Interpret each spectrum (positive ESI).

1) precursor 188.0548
188.0554 2 precursor
170.0810 7
170.0446 35 C7H8NO4+ (H2O lost)
165.0136 3
161.0821 4
146.9960 5
142.0863 2
142.0498 100 C6H8NO3+ (CH2O2 lost)
128.9859 3
128.0705 2
124.0394 4
114.0551 72 C5H8NO2+ (C2H2O3 lost)
106.0044 3
102.0551 10 C4H8NO2+ (C3H2O3 lost)
100.0396 5 C4H6NO2+ (C3H4O3 lost)
98.0605 3
91.0546 2
87.0081 7 C3H3O3+
86.0603 2
84.0449 3
82.0656 2
82.0291 2
72.9376 2
70.0657 5 C4H8N+
70.0406 2
68.0501 3
66.0344 15 C4H4N+
56.9654 5
56.0501 28 C3H6N+
55.0549 3
54.0345 3
Interpretation: The ion is C7H10NO5+. Likely class: Carboxylic acids and derivatives. Estimated probability 1.00. It comes off at 246 s.

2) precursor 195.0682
195.0687 5 precursor
152.0817 6
149.0630 47 C6H13O2S+ (CH2O2 lost)
138.0661 12
136.0474 3
125.0710 2
110.0715 4
95.0495 2
85.0653 100 C5H9O+
70.0657 2
67.0548 35 C5H7+
57.0705 17 C4H9+
57.0341 3
Interpretation: Ion C7H15O4S+, likely [M+H]+ of C7H14O4S; structure open. Likely class: Hydroxy acids and derivatives. Estimated probability 0.92. It comes off at 246 s.
Ranked candidates for C7H14O4S [M+H]+: CS(=O)CCCCC(O)C(=O)O (in silico): 17%; something else: 83%

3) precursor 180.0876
180.0878 100 precursor
165.0643 3
162.0772 4 C7H8N5+ (H2O lost)
153.0406 12
147.0538 2
138.1025 1
137.0821 7 C6H9N4+ (HNCO lost)
137.0458 1
136.0380 1
135.0302 4 C5H3N4O+ (C2H7N lost)
134.0124 1
128.0455 4
122.0587 2
121.0648 3
121.0560 1
120.0526 1
116.0021 1
110.0352 33 C4H4N3O+ (C3H6N2 lost)
97.9917 2
93.0702 1
93.0614 1
92.0580 2
91.0546 3
84.9602 1
83.0245 1
82.0405 3 C3H4N3+ (C4H6N2O lost)
81.0010 1
71.0609 5 C3H7N2+
58.0658 1
56.9654 9
55.0549 1
55.0297 3 C2H3N2+
Interpretation: Ion C7H10N5O+, likely [M+H]+ of C7H9N5O; structure open. Likely class: Imidazopyrimidines. Estimated probability 0.98. It comes off at 247 s.
Ranked candidates for C7H9N5O [M+H]+: CN(C)c1nc2nc[nH]c2c(=O)[nH]1: 50%; something else: 50%

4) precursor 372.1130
271.3415 4
254.0257 4
218.9760 5
210.0613 25
164.1073 5 C10H14NO+
147.0473 10 C6H11O2S+
146.0635 7 C6H12NOS+
143.0761 44
142.0684 77 C7H12NS+
128.0531 6 C6H10NS+
126.0374 5 C6H8NS+
119.0528 8 C5H11OS+
109.0287 4
97.0890 100
97.0653 5 C6H9O+
97.0288 9 C5H5O2+
96.0812 64 C6H10N+
95.0496 6 C6H7O+
94.0656 14 C6H8N+
85.0289 25 C4H5O2+
85.0112 4
84.0813 7 C5H10N+
82.0656 33 C5H8N+
81.0341 4
79.0548 6 C6H7+
78.9677 5 CH3S2+
71.9909 5 C2H2NS+
70.0657 5 C4H8N+
69.0704 19 C5H9+
69.0578 28
69.0341 10 C4H5O+
67.0548 27 C5H7+
65.0392 4 C5H5+
63.9984 4
61.0113 57 C2H5S+
57.0341 5 C3H5O+
Interpretation: Ion C13H26NO7S2+, likely [M+H]+ of C13H25NO7S2; structure open. Likely class: Organooxygen compounds. Estimated probability 0.97. It comes off at 247 s.

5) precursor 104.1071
104.1073 100 precursor
102.0221 2
97.0079 2
87.0446 1
86.0969 10 C5H12N+ (H2O lost)
86.0605 5
84.0119 1
81.0337 2
81.0148 5
69.0704 4 C5H9+ (H2O + NH3 lost)
69.0341 1
62.0607 7 C2H8NO+ (C3H6 lost)
61.0484 2
61.0403 3
60.9583 14
60.0814 39 C3H10N+ (C2H4O lost)
60.0450 2 C2H6NO+ (C3H8 lost)
59.0736 2
59.0498 1
58.0658 12 C3H8N+ (C2H6O lost)
Interpretation: The ion is C5H14NO+. Likely class: Organonitrogen compounds. Estimated probability 0.98. It comes off at 251 s.

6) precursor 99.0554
99.0557 100 precursor
97.0080 5
90.9973 1
82.0657 3
82.0293 23 C4H4NO+ (NH3 lost)
81.0704 1
81.0453 2 C4H5N2+ (H2O lost)
81.0341 1
80.9126 1
78.9974 2
76.0181 9
72.0449 8 C3H6NO+ (HCN lost)
71.0609 31 C3H7N2+ (CO lost)
71.0497 7
69.0340 1
67.0129 2
66.8963 1
60.9872 1
59.0498 3 C3H7O+ (CN2 lost)
58.0658 9
58.0406 1
58.0294 3 C2H4NO+ (C2H3N lost)
57.9359 1
57.0535 6
57.0454 10 C2H5N2+ (C2H2O lost)
57.0342 1 C3H5O+ (CH2N2 lost)
56.9654 11
56.0501 9 C3H6N+ (HNCO lost)
55.0548 1
55.0184 5 C3H3O+ (CH4N2 lost)
54.9167 1
54.0345 16 C3H4N+ (CH3NO lost)
53.0392 2
Interpretation: The ion is C4H7N2O+. Estimated probability 0.92. It comes off at 258 s.

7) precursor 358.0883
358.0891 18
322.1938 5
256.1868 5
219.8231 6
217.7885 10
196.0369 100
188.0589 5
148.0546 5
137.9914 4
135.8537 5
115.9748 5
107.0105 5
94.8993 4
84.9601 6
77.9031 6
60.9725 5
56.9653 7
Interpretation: No confident match or formula. It comes off at 264 s.

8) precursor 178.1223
178.1225 81 precursor
131.9743 2
119.0493 55 C8H7O+ (C3H9N lost)
114.0374 4
91.0547 100 C7H7+ (C4H9NO lost)
88.0220 3
84.0812 6 C5H10N+ (C6H6O lost)
71.9908 5
65.0392 2
59.0736 2
58.0658 24 C3H8N+
Interpretation: The ion is C11H16NO+. Estimated probability 1.00. It comes off at 267 s.
Ranked candidates for C11H16NO [M]+: trimethyl-(2-oxo-1-phenylethyl)azanium, C[N+](C)(C)C(C=O)c1ccccc1: 9%; (4-formylphenyl)methyl-trimethylazanium, C[N+](C)(C)Cc1ccc(C=O)cc1: 9%; trimethyl(phenacyl)azanium, C[N+](C)(C)CC(=O)c1ccccc1: 7%; something else: 75%

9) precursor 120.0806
120.0809 100 precursor
105.0450 2
103.0545 74 C8H7+ (NH3 lost)
95.0495 8
93.0702 10 C7H9+ (HCN lost)
91.0546 10 C7H7+ (CH3N lost)
88.0236 2
77.0391 3 C6H5+ (C2H5N lost)
Interpretation: The ion is C8H10N+. Estimated probability 1.00. It comes off at 273 s.

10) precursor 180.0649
180.0653 91 precursor
162.0547 100 C9H8NO2+ (H2O lost)
144.0442 11 C9H6NO+ (2 H2O lost)
138.0340 4
135.0439 5 C8H7O2+ (CH3NO lost)
134.0600 58 C8H8NO+ (CH2O2 lost)
134.0298 2
134.0124 7
132.9581 2
131.9743 3
120.0445 6 C7H6NO+ (C2H4O2 lost)
117.0574 2
117.0337 2
116.0496 10 C8H6N+ (CH2O2 + H2O lost)
116.0020 12
113.9638 7
107.0494 13 C7H7O+ (C2H3NO2 lost)
106.0654 36 C7H8N+ (C2H2O3 lost)
97.9916 14
95.0495 5 C6H7O+ (C3H3NO2 lost)
94.0655 3
91.0546 9 C7H7+ (C2H3NO3 lost)
89.0390 4
80.0499 3
79.0547 25 C6H7+
72.9377 4
56.9654 70
56.9428 3
Interpretation: The ion is C9H10NO3+. May be an in-source fragment. Estimated probability 0.99. It comes off at 278 s.

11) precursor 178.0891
178.0896 3 precursor
161.0629 21 C7H13O2S+ (NH3 lost)
160.0391 3
134.0600 39
133.0521 5
132.0841 15 C6H14NS+ (CH2O2 lost)
132.0443 13
130.0862 4 C6H12NO2+ (CH4S lost)
119.0492 20
115.0578 5 C6H11S+ (CH5NO2 lost)
114.0373 2
107.0493 9
106.0654 6 C7H8N+ (H8O2S lost)
105.0338 2
95.0494 2
91.0546 41 C7H7+ (H9NO2S lost)
87.0267 8 C4H7S+ (C3H9NO2 lost)
84.0813 100 C5H10N+ (C2H6O2S lost)
79.0547 2
71.9909 2
67.0548 8 C5H7+
61.0112 2
58.0657 10 C3H8N+
56.0501 11 C3H6N+
Interpretation: Ion C7H16NO2S+, likely [M+H]+ of C7H15NO2S; structure open. Likely class: Carboxylic acids and derivatives. Estimated probability 0.99. It comes off at 288 s.
Ranked candidates for C7H15NO2S [M+H]+: Dihomomethionine, CSCCCCC(N)C(=O)O: 20%; something else: 80%

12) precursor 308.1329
146.0810 100 C6H12NO3+
146.0598 6 C9H8NO+
130.0864 4
128.0706 31 C6H10NO2+
110.0602 29 C6H8NO+
100.0760 62 C5H10NO+
97.0288 3
85.0289 14 C4H5O2+
84.0813 18 C5H10N+
84.0450 3
82.0656 21 C5H8N+
76.0221 3
71.0498 2
71.0133 5 C3H3O2+
70.0657 43 C4H8N+
69.0341 10 C4H5O+
61.0291 3
57.0342 4
56.0501 3
55.0549 21 C4H7+
Interpretation: The ion is C12H22NO8+. Estimated probability 1.00. It comes off at 289 s.

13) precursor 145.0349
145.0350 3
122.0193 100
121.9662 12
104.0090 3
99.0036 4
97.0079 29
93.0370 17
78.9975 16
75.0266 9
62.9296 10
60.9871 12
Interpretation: Unassigned. It comes off at 290 s.

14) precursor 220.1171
220.1177 27 precursor
202.1071 36 C9H16NO4+ (H2O lost)
184.0966 27 C9H14NO3+ (2 H2O lost)
174.1121 4 C8H16NO3+ (CH2O2 lost)
160.0967 2 C7H14NO3+ (piece *CNC(=O)C(O)C(C)(C)CO)
142.0862 8 C7H12NO2+ (C2H6O3 lost)
124.0758 17 C7H10NO+ (C2H8O4 lost)
116.0344 17 C4H6NO3+ (piece *C(=O)NCCC(=O)O)
113.0600 2 C6H9O2+
103.0756 8 C5H11O2+ (piece *C(O)C(C)(C)CO)
98.0240 15 C4H4NO2+
96.0812 5 C6H10N+
95.0495 9 C6H7O+
90.0554 100 C3H8NO2+
85.0653 12 C5H9O+
74.0242 2 C2H4NO2+
73.0289 4 C3H5O2+
72.0449 16 C3H6NO+
70.0293 17 C3H4NO+
69.0705 5 C5H9+
67.0548 13 C5H7+
59.0498 8 C3H7O+
57.0705 10 C4H9+
55.0549 2
55.0184 3 C3H3O+
Interpretation: Neutral formula C9H17NO5 ([M+H]+); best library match pantothenic acid, SMILES CC(C)(CO)C(O)C(=O)NCCC(=O)O. Class: Organic oxygen compounds / Organooxygen compounds. It comes off at 293 s.

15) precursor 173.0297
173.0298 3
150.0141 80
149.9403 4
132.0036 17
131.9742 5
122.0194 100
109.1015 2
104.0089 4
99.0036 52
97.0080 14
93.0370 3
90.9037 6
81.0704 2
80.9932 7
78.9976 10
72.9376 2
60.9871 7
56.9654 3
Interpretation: No annotation. It comes off at 295 s.

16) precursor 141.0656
141.0657 100 precursor
123.0553 3 C6H7N2O+ (H2O lost)
118.0349 3
116.9720 3
110.0239 37 C5H4NO2+ (CH5N lost)
109.8486 1
109.0398 3 C5H5N2O+ (CH4O lost)
108.0787 1
100.0247 8
99.0920 3
99.0556 9 C4H7N2O+ (C2H2O lost)
98.0604 3 C5H8NO+ (HNCO lost)
97.0762 2 C5H9N2+ (CO2 lost)
96.0811 3
95.0858 7
84.0448 9 C4H6NO+ (C2H3NO lost)
82.0657 2 C5H8N+ (CHNO2 lost)
82.0293 3 C4H4NO+ (C2H5NO lost)
81.0704 3
81.0452 2 C4H5N2+ (C2H4O2 lost)
78.0044 2
72.0814 3
70.9531 1
70.0657 2 C4H8N+ (C2HNO2 lost)
69.9930 8 C2NO2+ (C4H9N lost)
68.0634 2
67.0548 3 C5H7+ (CH2N2O2 lost)
65.0465 1
59.0247 3
58.9541 2
58.0294 6 C2H4NO+ (C4H5NO lost)
56.9654 2
56.0501 3 C3H6N+ (C3H3NO2 lost)
55.0549 3 C4H7+ (C2H2N2O2 lost)
54.0344 3 C3H4N+ (C3H5NO2 lost)
53.9987 1
Interpretation: Ion C6H9N2O2+, likely [M+H]+ of C6H8N2O2; structure open. Likely class: Diazines. Estimated probability 0.95. It comes off at 296 s.

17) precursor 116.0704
116.0708 45 precursor
99.0444 14 C5H7O2+ (NH3 lost)
98.0604 17 C5H8NO+ (H2O lost)
93.0370 52
92.9486 7
88.0761 17 C4H10NO+ (CO lost)
75.0266 29
74.9381 14
74.0606 36 C3H8NO+ (C2H2O lost)
74.0242 35 C2H4NO2+ (C3H6 lost)
71.0496 23 C4H7O+ (CH3NO lost)
70.0657 100 C4H8N+ (CH2O2 lost)
60.0449 6 C2H6NO+ (C3H4O lost)
59.0611 4
58.0659 6 C3H8N+ (C2H2O2 lost)
57.0340 4 C3H5O+ (C2H5NO lost)
56.9654 41
56.0502 12 C3H6N+ (C2H4O2 lost)
55.0549 7 C4H7+ (CH3NO2 lost)
Interpretation: The ion is C5H10NO2+. May be an in-source fragment. Estimated probability 0.99. It comes off at 297 s.

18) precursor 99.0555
99.0556 100 precursor
91.9081 1
82.0656 4
82.0292 17 C4H4NO+ (NH3 lost)
81.0704 2
81.0453 2 C4H5N2+ (H2O lost)
72.0449 14 C3H6NO+ (HCN lost)
71.0609 28 C3H7N2+ (CO lost)
71.0496 5
60.0451 2 C2H6NO+ (C2HN lost)
58.0658 8
58.0294 2 C2H4NO+ (C2H3N lost)
57.0535 8
57.0454 15 C2H5N2+ (C2H2O lost)
56.9654 9
56.0501 10 C3H6N+ (HNCO lost)
55.0184 4 C3H3O+ (CH4N2 lost)
54.0345 16 C3H4N+ (CH3NO lost)
Interpretation: The ion is C4H7N2O+. Estimated probability 0.92. It comes off at 300 s.

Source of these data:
Sample origin: Arabidopsis thaliana
Instrument: Q Exactive
Sample metadata: extract: methanol-water (1:1); material: leaves; time: 0 h after wounding; setting: ambient light; genotype: wild type (Col); treatment: wounding; method: C18 reverse phase, positive ESI, Q Exactive
Data set: Athaliana WT mutant 0-6h positive mode
Repository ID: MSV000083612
